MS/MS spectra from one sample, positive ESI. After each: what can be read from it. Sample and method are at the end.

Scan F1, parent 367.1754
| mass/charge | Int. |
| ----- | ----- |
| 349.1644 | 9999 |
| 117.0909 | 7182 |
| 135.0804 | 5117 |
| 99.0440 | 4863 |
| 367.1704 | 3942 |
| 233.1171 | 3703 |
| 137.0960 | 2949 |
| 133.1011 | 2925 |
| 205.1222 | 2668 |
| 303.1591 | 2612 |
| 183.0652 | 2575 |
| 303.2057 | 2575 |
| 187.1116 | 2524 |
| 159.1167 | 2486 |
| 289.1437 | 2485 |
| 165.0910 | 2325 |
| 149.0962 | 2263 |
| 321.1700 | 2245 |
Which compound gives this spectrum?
Ion formula C19H27O7+; adduct and structure open. Estimated probability 1.00. Retention 6.2 min.
Peak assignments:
  349.1644 C19H25O6+ (H2O lost)
  321.1700 C18H25O5+ (CH2O2 lost)
  303.1591 C18H23O4+ (CH2O2 + H2O lost)
  289.1437 C17H21O4+ (C2H6O3 lost)
  233.1171 C14H17O3+
  205.1222 C13H17O2+
  187.1116 C13H15O+
  183.0652 C9H11O4+
  165.0910 C10H13O2+
  159.1167 C12H15+
  149.0962 C10H13O+
  137.0960 C9H13O+
  135.0804 C9H11O+
  117.0909 C6H13O2+
  99.0440 C5H7O2+

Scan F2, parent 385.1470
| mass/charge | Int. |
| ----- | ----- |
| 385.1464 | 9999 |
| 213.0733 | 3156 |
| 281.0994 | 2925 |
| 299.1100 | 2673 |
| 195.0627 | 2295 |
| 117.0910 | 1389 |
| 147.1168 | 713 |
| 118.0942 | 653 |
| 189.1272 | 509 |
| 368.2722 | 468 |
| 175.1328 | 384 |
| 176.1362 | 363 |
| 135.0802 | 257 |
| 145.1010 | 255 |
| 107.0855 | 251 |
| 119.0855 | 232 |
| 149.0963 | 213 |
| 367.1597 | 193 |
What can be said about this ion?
Ion C16H26NaO9+, likely [M+Na]+ of C16H26O9; structure open. Estimated probability 0.99. Retention 6.2 min.
Ranked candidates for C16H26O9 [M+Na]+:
  0.46 CC(O)CC(=O)OC(C)CC(=O)OC(C)CC(=O)OC(C)CC(=O)O
  0.04 CCC(O)C(=O)OC(CC)C(=O)OC(CC)C(=O)OC(CC)C(=O)O
  0.50 not listed
Peak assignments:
  385.1464 C16H26NaO9+ precursor
  299.1100 C12H20NaO7+ (C4H6O2 lost)
  281.0994 C12H18NaO6+
  213.0733 C8H14NaO5+
  195.0627 C8H12NaO4+
  189.1272 C13H17O+
  175.1328 C9H19O3+
  149.0963 C10H13O+
  147.1168 C11H15+
  145.1010 C11H13+
  135.0802 C9H11O+
  119.0855 C9H11+
  117.0910 C6H13O2+
  107.0855 C8H11+

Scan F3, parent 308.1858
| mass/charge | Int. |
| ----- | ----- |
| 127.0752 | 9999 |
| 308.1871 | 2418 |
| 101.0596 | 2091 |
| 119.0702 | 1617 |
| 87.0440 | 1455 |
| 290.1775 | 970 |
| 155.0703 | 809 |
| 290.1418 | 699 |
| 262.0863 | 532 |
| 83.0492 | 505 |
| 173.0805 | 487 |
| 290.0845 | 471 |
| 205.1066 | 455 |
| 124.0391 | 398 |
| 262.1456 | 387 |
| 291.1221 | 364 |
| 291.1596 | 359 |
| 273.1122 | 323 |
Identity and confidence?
Ion formula C17H26NO4+; adduct and structure open. Estimated probability 0.99. Retention 6.2 min.
Peak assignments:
  308.1871 C17H26NO4+ precursor
  173.0805 C8H13O4+
  155.0703 C8H11O3+
  127.0752 C7H11O2+
  119.0702 C5H11O3+
  101.0596 C5H9O2+
  87.0440 C4H7O2+
  83.0492 C5H7O+

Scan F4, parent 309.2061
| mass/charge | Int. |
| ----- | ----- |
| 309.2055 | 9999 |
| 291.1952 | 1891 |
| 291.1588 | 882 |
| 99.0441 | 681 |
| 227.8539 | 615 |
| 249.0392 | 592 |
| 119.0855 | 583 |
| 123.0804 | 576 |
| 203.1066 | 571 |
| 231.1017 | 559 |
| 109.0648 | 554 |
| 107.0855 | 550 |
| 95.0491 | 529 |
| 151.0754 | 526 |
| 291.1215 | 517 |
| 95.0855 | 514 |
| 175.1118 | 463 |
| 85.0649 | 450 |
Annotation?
Ion formula C18H29O4+; adduct and structure open. Estimated probability 0.98. Retention 6.3 min.
Peak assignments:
  309.2055 C18H29O4+ precursor
  291.1952 C18H27O3+ (H2O lost)
  175.1118 C12H15O+
  151.0754 C9H11O2+
  123.0804 C8H11O+
  119.0855 C9H11+
  109.0648 C7H9O+
  107.0855 C8H11+
  99.0441 C5H7O2+
  95.0855 C7H11+
  95.0491 C6H7O+
  85.0649 C5H9O+

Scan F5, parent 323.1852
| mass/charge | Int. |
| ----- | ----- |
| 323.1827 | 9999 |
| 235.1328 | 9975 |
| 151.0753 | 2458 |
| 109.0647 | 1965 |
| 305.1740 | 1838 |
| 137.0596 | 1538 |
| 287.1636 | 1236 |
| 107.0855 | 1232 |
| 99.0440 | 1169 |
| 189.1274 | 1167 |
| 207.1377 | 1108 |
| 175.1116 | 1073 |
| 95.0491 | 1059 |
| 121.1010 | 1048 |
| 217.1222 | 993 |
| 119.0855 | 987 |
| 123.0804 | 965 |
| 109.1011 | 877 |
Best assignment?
No confident match or formula. Retention 6.3 min.

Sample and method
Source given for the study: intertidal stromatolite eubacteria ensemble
MS platform: Q Exactive
Preparation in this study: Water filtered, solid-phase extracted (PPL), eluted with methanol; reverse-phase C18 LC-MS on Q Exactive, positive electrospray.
Sample metadata: site: S8; method: C18 reverse phase, positive ESI, Q Exactive; material: pool water (dissolved organic matter); setting: stromatolite barrage pool
Study: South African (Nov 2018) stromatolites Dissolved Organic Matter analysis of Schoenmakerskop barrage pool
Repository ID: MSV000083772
